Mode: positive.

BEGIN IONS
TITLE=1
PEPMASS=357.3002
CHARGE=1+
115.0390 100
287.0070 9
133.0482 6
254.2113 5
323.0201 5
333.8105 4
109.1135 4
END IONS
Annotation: Likely formula C21H40O4 ([M+H]+, ion C21H41O4+). Likely class: Fatty Acyls. (p = 0.97). Retention time: 4.3 min.
Fragment ions: 115.0390: C5H7O3+

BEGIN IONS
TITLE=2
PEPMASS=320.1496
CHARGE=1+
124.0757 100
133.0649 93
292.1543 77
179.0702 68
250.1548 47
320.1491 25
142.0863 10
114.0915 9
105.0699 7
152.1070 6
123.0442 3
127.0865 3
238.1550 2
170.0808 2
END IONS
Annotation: Ion formula C17H22NO5+; adduct and structure open. (p = 0.98). Retention time: 4.4 min.
Fragment ions: 320.1491: C17H22NO5+ (precursor); 292.1543: C16H22NO4+; 179.0702: C10H11O3+; 152.1070: C9H14NO+; 142.0863: C7H12NO2+; 133.0649: C9H9O+; 124.0757: C7H10NO+; 114.0915: C6H12NO+; 105.0699: C8H9+

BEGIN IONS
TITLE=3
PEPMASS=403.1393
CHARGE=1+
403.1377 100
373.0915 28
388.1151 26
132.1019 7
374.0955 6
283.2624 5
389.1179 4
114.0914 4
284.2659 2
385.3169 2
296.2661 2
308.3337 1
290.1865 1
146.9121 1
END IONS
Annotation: Likely formula C21H22O8 ([M+H]+, ion C21H23O8+). Likely class: Flavonoids. (p = 0.91). Retention time: 6.3 min.
Fragment ions: 403.1377: C21H23O8+ (precursor); 388.1151: C20H20O8+•; 373.0915: C19H17O8+

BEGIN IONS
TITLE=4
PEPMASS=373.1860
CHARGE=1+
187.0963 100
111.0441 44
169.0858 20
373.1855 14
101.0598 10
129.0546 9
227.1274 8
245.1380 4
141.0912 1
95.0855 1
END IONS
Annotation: Ion formula C18H29O8+; adduct and structure open. (p = 0.96). Retention time: 6.3 min.
Fragment ions: 373.1855: C18H29O8+ (precursor); 227.1274: C12H19O4+; 187.0963: C9H15O4+; 169.0858: C9H13O3+; 129.0546: C6H9O3+; 111.0441: C6H7O2+; 101.0598: C5H9O2+

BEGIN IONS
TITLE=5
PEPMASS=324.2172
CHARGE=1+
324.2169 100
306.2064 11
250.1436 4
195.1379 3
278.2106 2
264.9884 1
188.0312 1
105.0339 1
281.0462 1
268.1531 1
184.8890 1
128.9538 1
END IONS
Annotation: Likely formula C18H29NO4 ([M+H]+, ion C18H30NO4+). (p = 0.92). Retention time: 6.6 min.
Fragment ions: 324.2169: C18H30NO4+ (precursor); 306.2064: C18H28NO3+; 278.2106: C17H28NO2+; 250.1436: C14H20NO3+; 195.1379: C12H19O2+; 105.0339: C7H5O+

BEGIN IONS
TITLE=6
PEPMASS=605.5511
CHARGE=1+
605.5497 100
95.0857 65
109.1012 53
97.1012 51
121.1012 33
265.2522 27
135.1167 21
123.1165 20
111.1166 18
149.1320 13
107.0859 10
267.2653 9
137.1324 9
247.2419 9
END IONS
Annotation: Likely formula C39H74O5 ([M+H-H2O]+, ion C39H73O4+). Likely class: Glycerolipids. (p = 0.93). Retention time: 6.7 min.
Fragment ions: 605.5497: C39H73O4+ (precursor); 265.2522: C18H33O+; 247.2419: C18H31+; 149.1320: C11H17+; 137.1324: C10H17+; 135.1167: C10H15+; 123.1165: C9H15+; 121.1012: C9H13+; 111.1166: C8H15+; 109.1012: C8H13+; 107.0859: C8H11+; 97.1012: C7H13+; 95.0857: C7H11+

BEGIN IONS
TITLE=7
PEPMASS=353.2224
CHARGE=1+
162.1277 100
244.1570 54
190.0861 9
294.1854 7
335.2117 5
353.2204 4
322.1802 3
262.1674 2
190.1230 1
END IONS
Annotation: Ion formula C22H29N2O2+; adduct and structure open. Likely class: Oxazinanes. (p = 1.00). Retention time: 7.4 min.
Fragment ions: 353.2204: C22H29N2O2+ (precursor); 335.2117: C22H27N2O+; 294.1854: C20H24NO+; 244.1570: C15H20N2O+•; 190.0861: C11H12NO2+; 162.1277: C11H16N+

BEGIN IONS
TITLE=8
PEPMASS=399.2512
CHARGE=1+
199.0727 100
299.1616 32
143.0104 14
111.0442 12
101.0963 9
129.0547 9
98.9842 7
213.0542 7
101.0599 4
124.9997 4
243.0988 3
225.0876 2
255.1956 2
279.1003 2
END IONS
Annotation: Level 3: C18H39O7P | [M+H]+ | Tri(butoxyethyl)phosphate or isomer | CCCCOCCOP(=O)(OCCOCCCC)OCCOCCCC. Class: Organic phosphoric acids and derivatives. Retention time: 7.7 min.
Fragment ions: 299.1616: C12H28O6P+; 243.0988: C8H20O6P+; 225.0876: C8H18O5P+; 199.0727: C6H16O5P+; 143.0104: C2H8O5P+; 124.9997: C2H6O4P+; 101.0963: C6H13O+; 98.9842: H4O4P+

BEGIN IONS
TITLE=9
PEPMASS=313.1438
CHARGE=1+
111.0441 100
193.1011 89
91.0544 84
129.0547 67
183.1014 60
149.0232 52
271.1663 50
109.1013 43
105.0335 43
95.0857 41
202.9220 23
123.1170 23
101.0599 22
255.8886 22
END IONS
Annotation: Likely formula C19H20O4 ([M+H]+, ion C19H21O4+). (p = 0.85). Retention time: 7.9 min.
Fragment ions: 193.1011: C15H13+; 183.1014: C10H15O3+; 149.0232: C8H5O3+; 129.0547: C6H9O3+; 123.1170: C9H15+; 111.0441: C6H7O2+; 109.1013: C8H13+; 105.0335: C7H5O+; 101.0599: C5H9O2+; 95.0857: C7H11+; 91.0544: C7H7+

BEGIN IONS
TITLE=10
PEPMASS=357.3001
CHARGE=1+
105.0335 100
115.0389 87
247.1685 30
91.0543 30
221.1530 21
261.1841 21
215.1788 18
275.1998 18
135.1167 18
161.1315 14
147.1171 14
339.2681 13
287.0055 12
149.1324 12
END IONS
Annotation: Ion formula C21H41O4+; adduct and structure open. (p = 0.96). Retention time: 9.3 min.
Fragment ions: 149.1324: C11H17+; 147.1171: C11H15+; 135.1167: C10H15+; 115.0389: C5H7O3+; 105.0335: C7H5O+; 91.0543: C7H7+

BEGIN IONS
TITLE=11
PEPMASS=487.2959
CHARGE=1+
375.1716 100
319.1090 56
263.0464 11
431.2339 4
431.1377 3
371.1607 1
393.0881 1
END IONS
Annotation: Likely formula C29H43O4P ([M+H]+, ion C29H44O4P+). Likely class: Organic phosphoric acids and derivatives. (p = 0.94). Retention time: 10.0 min.
Fragment ions: 375.1716: C21H28O4P+; 319.1090: C17H20O4P+; 263.0464: C13H12O4P+
Structure candidates for C29H43O4P [M+H]+, most likely first: CC(C)(C)c1cc2c(c(C(C)(C)C)c1)OP(=O)(O)Oc1c(cc(C(C)(C)C)cc1C(C)(C)C)C2 33%; CC(C)(C)c1ccc2c(C(C)(C)C)c1Cc1c(C(C)(C)C)ccc(c1C(C)(C)C)OP(=O)(O)O2 4%; COP1(=O)Oc2c(cc(C(C)(C)C)cc2C(C)(C)C)-c2cc(C(C)(C)C)cc(C(C)(C)C)c2O1 4%; CC(C)(C)c1cc2c(c(C(C)(C)C)c1)Cc1c(cc(C(C)(C)C)cc1C(C)(C)C)OP(=O)(O)O2 4%; other 55%

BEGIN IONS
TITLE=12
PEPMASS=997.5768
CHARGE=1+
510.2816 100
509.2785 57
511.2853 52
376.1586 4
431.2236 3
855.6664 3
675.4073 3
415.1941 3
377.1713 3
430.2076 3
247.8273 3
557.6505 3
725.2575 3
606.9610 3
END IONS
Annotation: No annotation. Retention time: 10.8 min.

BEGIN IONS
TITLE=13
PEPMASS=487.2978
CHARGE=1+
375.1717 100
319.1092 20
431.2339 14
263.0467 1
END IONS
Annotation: Likely formula C29H43O4P ([M+H]+, ion C29H44O4P+). Likely class: Organic phosphoric acids and derivatives. (p = 0.94). Retention time: 11.0 min.
Fragment ions: 431.2339: C25H36O4P+; 375.1717: C21H28O4P+; 319.1092: C17H20O4P+
Structure candidates for C29H43O4P [M+H]+, most likely first: CC(C)(C)c1cc2c(c(C(C)(C)C)c1)OP(=O)(O)Oc1c(cc(C(C)(C)C)cc1C(C)(C)C)C2 48%; CC(C)(C)c1ccc2c(C(C)(C)C)c1Cc1c(C(C)(C)C)ccc(c1C(C)(C)C)OP(=O)(O)O2 4%; COP1(=O)Oc2c(cc(C(C)(C)C)cc2C(C)(C)C)-c2cc(C(C)(C)C)cc(C(C)(C)C)c2O1 4%; CC(C)(C)c1cc2c(c(C(C)(C)C)c1)Cc1c(cc(C(C)(C)C)cc1C(C)(C)C)OP(=O)(O)O2 4%; other 40%

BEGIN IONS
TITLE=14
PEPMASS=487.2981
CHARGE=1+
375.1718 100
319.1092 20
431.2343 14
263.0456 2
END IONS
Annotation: Likely formula C29H43O4P ([M+H]+, ion C29H44O4P+). Likely class: Organic phosphoric acids and derivatives. (p = 0.94). Retention time: 12.0 min.
Fragment ions: 431.2343: C25H36O4P+; 375.1718: C21H28O4P+; 319.1092: C17H20O4P+
Structure candidates for C29H43O4P [M+H]+, most likely first: CC(C)(C)c1cc2c(c(C(C)(C)C)c1)OP(=O)(O)Oc1c(cc(C(C)(C)C)cc1C(C)(C)C)C2 48%; CC(C)(C)c1ccc2c(C(C)(C)C)c1Cc1c(C(C)(C)C)ccc(c1C(C)(C)C)OP(=O)(O)O2 4%; COP1(=O)Oc2c(cc(C(C)(C)C)cc2C(C)(C)C)-c2cc(C(C)(C)C)cc(C(C)(C)C)c2O1 4%; CC(C)(C)c1cc2c(c(C(C)(C)C)c1)Cc1c(cc(C(C)(C)C)cc1C(C)(C)C)OP(=O)(O)O2 4%; other 40%

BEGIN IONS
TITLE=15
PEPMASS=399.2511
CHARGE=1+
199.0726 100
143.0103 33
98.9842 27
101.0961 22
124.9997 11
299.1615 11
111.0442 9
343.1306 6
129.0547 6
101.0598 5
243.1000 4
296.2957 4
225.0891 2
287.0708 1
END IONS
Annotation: Level 3: C18H39O7P | [M+H]+ | Tri(butoxyethyl)phosphate or isomer | CCCCOCCOP(=O)(OCCOCCCC)OCCOCCCC. Class: Organic acids and derivatives > Organic phosphoric acids and derivatives. Retention time: 12.1 min.
Fragment ions: 299.1615: C12H28O6P+; 243.1000: C8H20O6P+; 225.0891: C8H18O5P+; 199.0726: C6H16O5P+; 143.0103: C2H8O5P+; 124.9997: C2H6O4P+

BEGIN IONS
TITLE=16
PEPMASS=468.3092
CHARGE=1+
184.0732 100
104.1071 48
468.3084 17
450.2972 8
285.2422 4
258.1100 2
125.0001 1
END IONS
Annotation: Fragments are those of a lysophosphatidylcholine. Mass fits LPC 14:0, C22H46NO7P, as [M+H]+. The spectrum gives chain length, not branching or attachment site. Retention time: 12.6 min.
Fragment ions: 468.3084: C22H47NO7P+ (precursor); 450.2972: C22H45NO6P+; 184.0732: C5H15NO4P+; 104.1071: C5H14NO+

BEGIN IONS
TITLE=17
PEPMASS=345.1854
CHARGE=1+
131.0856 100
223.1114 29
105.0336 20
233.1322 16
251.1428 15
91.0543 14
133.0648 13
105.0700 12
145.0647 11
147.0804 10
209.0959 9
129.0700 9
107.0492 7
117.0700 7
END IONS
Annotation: Best ion formula, uncertain: C24H25O2+. (p = 0.84). Retention time: 12.7 min.
Fragment ions: 251.1428: C18H19O+; 233.1322: C18H17+; 223.1114: C16H15O+; 209.0959: C15H13O+; 147.0804: C10H11O+; 145.0647: C10H9O+; 133.0648: C9H9O+; 131.0856: C10H11+; 129.0700: C10H9+; 117.0700: C9H9+; 107.0492: C7H7O+; 105.0700: C8H9+; 105.0336: C7H5O+; 91.0543: C7H7+

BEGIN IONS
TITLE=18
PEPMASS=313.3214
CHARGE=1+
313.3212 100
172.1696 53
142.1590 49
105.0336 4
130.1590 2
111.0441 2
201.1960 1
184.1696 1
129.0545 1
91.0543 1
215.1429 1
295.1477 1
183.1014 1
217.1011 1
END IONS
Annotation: Likely formula C19H40N2O ([M+H]+, ion C19H41N2O+). Likely class: Carboxylic acids and derivatives. (p = 0.99). Retention time: 12.9 min.
Fragment ions: 313.3212: C19H41N2O+ (precursor); 172.1696: C10H22NO+; 142.1590: C9H20N+
Structure candidates for C19H40N2O [M+H]+, most likely first: CCCCCCCCNCCC(=O)NCCCCCCCC (in silico) 10%; other 90%

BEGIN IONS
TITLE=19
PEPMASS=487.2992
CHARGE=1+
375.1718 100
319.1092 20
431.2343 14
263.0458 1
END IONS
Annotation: Likely formula C29H43O4P ([M+H]+, ion C29H44O4P+). Likely class: Organic phosphoric acids and derivatives. (p = 0.94). Retention time: 13.1 min.
Fragment ions: 431.2343: C25H36O4P+; 375.1718: C21H28O4P+; 319.1092: C17H20O4P+
Structure candidates for C29H43O4P [M+H]+, most likely first: CC(C)(C)c1cc2c(c(C(C)(C)C)c1)OP(=O)(O)Oc1c(cc(C(C)(C)C)cc1C(C)(C)C)C2 48%; CC(C)(C)c1ccc2c(C(C)(C)C)c1Cc1c(C(C)(C)C)ccc(c1C(C)(C)C)OP(=O)(O)O2 4%; COP1(=O)Oc2c(cc(C(C)(C)C)cc2C(C)(C)C)-c2cc(C(C)(C)C)cc(C(C)(C)C)c2O1 4%; CC(C)(C)c1cc2c(c(C(C)(C)C)c1)Cc1c(cc(C(C)(C)C)cc1C(C)(C)C)OP(=O)(O)O2 4%; other 40%

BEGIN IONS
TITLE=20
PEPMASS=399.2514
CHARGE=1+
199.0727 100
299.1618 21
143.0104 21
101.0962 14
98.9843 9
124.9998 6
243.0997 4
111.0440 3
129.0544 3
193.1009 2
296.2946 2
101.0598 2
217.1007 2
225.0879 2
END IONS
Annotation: Formula C18H39O7P, ion [M+H]+. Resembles Tri(butoxyethyl)phosphate (CCCCOCCOP(=O)(OCCOCCCC)OCCOCCCC) but not peak for peak; possibly an isomer. Class: Organic acids and derivatives > Organic phosphoric acids and derivatives. Retention time: 13.2 min.
Fragment ions: 299.1618: C12H28O6P+; 243.0997: C8H20O6P+; 225.0879: C8H18O5P+; 199.0727: C6H16O5P+; 143.0104: C2H8O5P+; 124.9998: C2H6O4P+; 101.0962: C6H13O+; 98.9843: H4O4P+

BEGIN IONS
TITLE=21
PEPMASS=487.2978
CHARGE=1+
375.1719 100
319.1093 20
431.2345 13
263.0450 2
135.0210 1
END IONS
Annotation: Likely formula C29H43O4P ([M+H]+, ion C29H44O4P+). Likely class: Organic phosphoric acids and derivatives. (p = 0.94). Retention time: 14.2 min.
Fragment ions: 431.2345: C25H36O4P+; 375.1719: C21H28O4P+; 319.1093: C17H20O4P+
Structure candidates for C29H43O4P [M+H]+, most likely first: CC(C)(C)c1cc2c(c(C(C)(C)C)c1)OP(=O)(O)Oc1c(cc(C(C)(C)C)cc1C(C)(C)C)C2 48%; CC(C)(C)c1ccc2c(C(C)(C)C)c1Cc1c(C(C)(C)C)ccc(c1C(C)(C)C)OP(=O)(O)O2 4%; COP1(=O)Oc2c(cc(C(C)(C)C)cc2C(C)(C)C)-c2cc(C(C)(C)C)cc(C(C)(C)C)c2O1 4%; CC(C)(C)c1cc2c(c(C(C)(C)C)c1)Cc1c(cc(C(C)(C)C)cc1C(C)(C)C)OP(=O)(O)O2 4%; other 40%

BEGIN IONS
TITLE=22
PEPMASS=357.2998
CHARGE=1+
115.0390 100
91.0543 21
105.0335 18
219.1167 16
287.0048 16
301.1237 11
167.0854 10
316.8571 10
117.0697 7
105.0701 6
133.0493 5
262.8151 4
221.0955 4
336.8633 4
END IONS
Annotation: Likely formula C21H40O4 ([M+H]+, ion C21H41O4+). Likely class: Fatty Acyls. (p = 0.92). Retention time: 14.6 min.
Fragment ions: 133.0493: C5H9O4+; 117.0697: C9H9+; 115.0390: C5H7O3+; 105.0701: C8H9+; 105.0335: C7H5O+; 91.0543: C7H7+

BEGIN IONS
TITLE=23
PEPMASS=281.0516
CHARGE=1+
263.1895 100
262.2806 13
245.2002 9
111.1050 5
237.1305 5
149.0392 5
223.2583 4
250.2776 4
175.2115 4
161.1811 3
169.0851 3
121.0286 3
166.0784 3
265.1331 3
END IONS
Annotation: Not annotated. Retention time: 15.2 min.

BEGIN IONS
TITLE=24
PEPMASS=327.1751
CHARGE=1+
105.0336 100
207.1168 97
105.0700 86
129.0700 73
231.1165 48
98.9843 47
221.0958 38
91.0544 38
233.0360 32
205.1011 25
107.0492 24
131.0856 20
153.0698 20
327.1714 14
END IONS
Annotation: Best ion formula, uncertain: C24H23O+. (p = 0.78). Retention time: 15.3 min.
Fragment ions: 327.1714: C24H23O+ (precursor); 231.1165: C18H15+; 221.0958: C16H13O+; 207.1168: C16H15+; 205.1011: C16H13+; 153.0698: C12H9+; 131.0856: C10H11+; 129.0700: C10H9+; 107.0492: C7H7O+; 105.0700: C8H9+; 105.0336: C7H5O+; 91.0544: C7H7+

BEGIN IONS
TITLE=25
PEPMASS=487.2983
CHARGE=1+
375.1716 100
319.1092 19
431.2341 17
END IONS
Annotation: Likely formula C29H43O4P ([M+H]+, ion C29H44O4P+). Likely class: Organic phosphoric acids and derivatives. (p = 0.93). Retention time: 15.3 min.
Fragment ions: 431.2341: C25H36O4P+; 375.1716: C21H28O4P+; 319.1092: C17H20O4P+
Structure candidates for C29H43O4P [M+H]+, most likely first: CC(C)(C)c1cc2c(c(C(C)(C)C)c1)OP(=O)(O)Oc1c(cc(C(C)(C)C)cc1C(C)(C)C)C2 47%; CC(C)(C)c1ccc2c(C(C)(C)C)c1Cc1c(C(C)(C)C)ccc(c1C(C)(C)C)OP(=O)(O)O2 4%; COP1(=O)Oc2c(cc(C(C)(C)C)cc2C(C)(C)C)-c2cc(C(C)(C)C)cc(C(C)(C)C)c2O1 4%; CC(C)(C)c1cc2c(c(C(C)(C)C)c1)Cc1c(cc(C(C)(C)C)cc1C(C)(C)C)OP(=O)(O)O2 4%; other 41%

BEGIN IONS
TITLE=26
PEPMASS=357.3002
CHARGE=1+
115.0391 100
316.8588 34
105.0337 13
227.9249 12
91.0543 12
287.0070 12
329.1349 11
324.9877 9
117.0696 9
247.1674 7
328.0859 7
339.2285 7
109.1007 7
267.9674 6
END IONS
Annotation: Likely formula C21H40O4 ([M+H]+, ion C21H41O4+). Likely class: Fatty Acyls. (p = 0.92). Retention time: 15.6 min.
Fragment ions: 117.0696: C9H9+; 115.0391: C5H7O3+; 109.1007: C8H13+; 105.0337: C7H5O+; 91.0543: C7H7+

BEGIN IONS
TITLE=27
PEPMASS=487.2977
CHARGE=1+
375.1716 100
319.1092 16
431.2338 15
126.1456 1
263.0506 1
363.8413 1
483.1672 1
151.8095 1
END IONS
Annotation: Likely formula C29H43O4P ([M+H]+, ion C29H44O4P+). Likely class: Organic phosphoric acids and derivatives. (p = 0.93). Retention time: 16.5 min.
Fragment ions: 431.2338: C25H36O4P+; 375.1716: C21H28O4P+; 319.1092: C17H20O4P+
Structure candidates for C29H43O4P [M+H]+, most likely first: CC(C)(C)c1cc2c(c(C(C)(C)C)c1)OP(=O)(O)Oc1c(cc(C(C)(C)C)cc1C(C)(C)C)C2 48%; CC(C)(C)c1ccc2c(C(C)(C)C)c1Cc1c(C(C)(C)C)ccc(c1C(C)(C)C)OP(=O)(O)O2 4%; COP1(=O)Oc2c(cc(C(C)(C)C)cc2C(C)(C)C)-c2cc(C(C)(C)C)cc(C(C)(C)C)c2O1 4%; CC(C)(C)c1cc2c(c(C(C)(C)C)c1)Cc1c(cc(C(C)(C)C)cc1C(C)(C)C)OP(=O)(O)O2 4%; other 40%

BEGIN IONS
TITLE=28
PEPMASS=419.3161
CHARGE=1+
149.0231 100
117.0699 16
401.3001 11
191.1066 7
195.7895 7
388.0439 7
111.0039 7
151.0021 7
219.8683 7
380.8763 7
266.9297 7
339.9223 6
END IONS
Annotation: Ion formula C26H43O4+; adduct and structure open. Likely class: Benzene and substituted derivatives. (p = 0.96). Retention time: 16.6 min.
Fragment ions: 191.1066: C12H15O2+; 149.0231: C8H5O3+; 117.0699: C9H9+

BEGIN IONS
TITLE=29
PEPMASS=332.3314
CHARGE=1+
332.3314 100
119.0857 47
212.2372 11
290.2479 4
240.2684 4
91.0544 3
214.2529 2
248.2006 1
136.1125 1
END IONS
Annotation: Ion formula C23H42N+; adduct and structure open. Likely class: Benzene and substituted derivatives. (p = 1.00). Retention time: 17.0 min.
Fragment ions: 332.3314: C23H42N+ (precursor); 240.2684: C16H34N+; 212.2372: C14H30N+; 119.0857: C9H11+; 91.0544: C7H7+

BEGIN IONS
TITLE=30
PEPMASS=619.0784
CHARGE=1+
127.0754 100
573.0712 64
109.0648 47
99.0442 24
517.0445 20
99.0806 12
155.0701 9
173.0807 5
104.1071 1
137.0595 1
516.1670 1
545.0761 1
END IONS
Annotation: Level 4: C23H22O20 | [M+H]+. Retention time: 17.2 min.
Fragment ions: 573.0712: C22H21O18+; 517.0445: C19H17O17+; 173.0807: C8H13O4+; 155.0701: C8H11O3+; 127.0754: C7H11O2+; 109.0648: C7H9O+; 99.0806: C6H11O+; 99.0442: C5H7O2+

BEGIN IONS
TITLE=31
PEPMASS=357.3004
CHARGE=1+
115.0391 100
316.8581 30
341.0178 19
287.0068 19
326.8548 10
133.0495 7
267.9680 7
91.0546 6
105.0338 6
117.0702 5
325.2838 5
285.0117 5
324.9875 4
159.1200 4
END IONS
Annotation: Likely formula C21H40O4 ([M+H]+, ion C21H41O4+). Likely class: Fatty Acyls. (p = 0.95). Retention time: 17.7 min.
Fragment ions: 133.0495: C5H9O4+; 117.0702: C9H9+; 115.0391: C5H7O3+; 105.0338: C7H5O+; 91.0546: C7H7+

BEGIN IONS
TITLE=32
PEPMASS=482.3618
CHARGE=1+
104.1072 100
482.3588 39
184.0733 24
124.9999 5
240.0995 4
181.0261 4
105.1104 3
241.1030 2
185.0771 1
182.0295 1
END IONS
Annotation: [M+H]+ of LPC O-16:0, C24H52NO6P; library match, given at the level the spectrum supports. (ether lysophosphatidylcholine). Retention time: 19.6 min.
Fragment ions: 482.3588: C24H53NO6P+ (precursor); 240.0995: C8H19NO5P+; 184.0733: C5H15NO4P+; 181.0261: C5H10O5P+; 124.9999: C2H6O4P+; 104.1072: C5H14NO+

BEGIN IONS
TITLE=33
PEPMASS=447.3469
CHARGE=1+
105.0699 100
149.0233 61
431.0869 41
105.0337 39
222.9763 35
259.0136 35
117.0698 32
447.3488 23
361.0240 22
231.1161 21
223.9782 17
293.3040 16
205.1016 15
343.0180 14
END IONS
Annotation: Likely formula C28H46O4 ([M+H]+, ion C28H47O4+). (p = 0.92). Retention time: 20.5 min.
Fragment ions: 447.3488: C28H47O4+ (precursor); 205.1016: C16H13+; 149.0233: C8H5O3+; 117.0698: C9H9+; 105.0699: C8H9+; 105.0337: C7H5O+

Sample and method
Organism: Homo sapiens
Acquired on: LTQ Orbitrap Velos
Strain: Calu-3
Treatment: pandemic H1N1 influenza virus (Cal04)
Extract: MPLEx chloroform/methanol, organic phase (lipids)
Time: 12 h
Material: cultured lung cells, lipid extract
Method: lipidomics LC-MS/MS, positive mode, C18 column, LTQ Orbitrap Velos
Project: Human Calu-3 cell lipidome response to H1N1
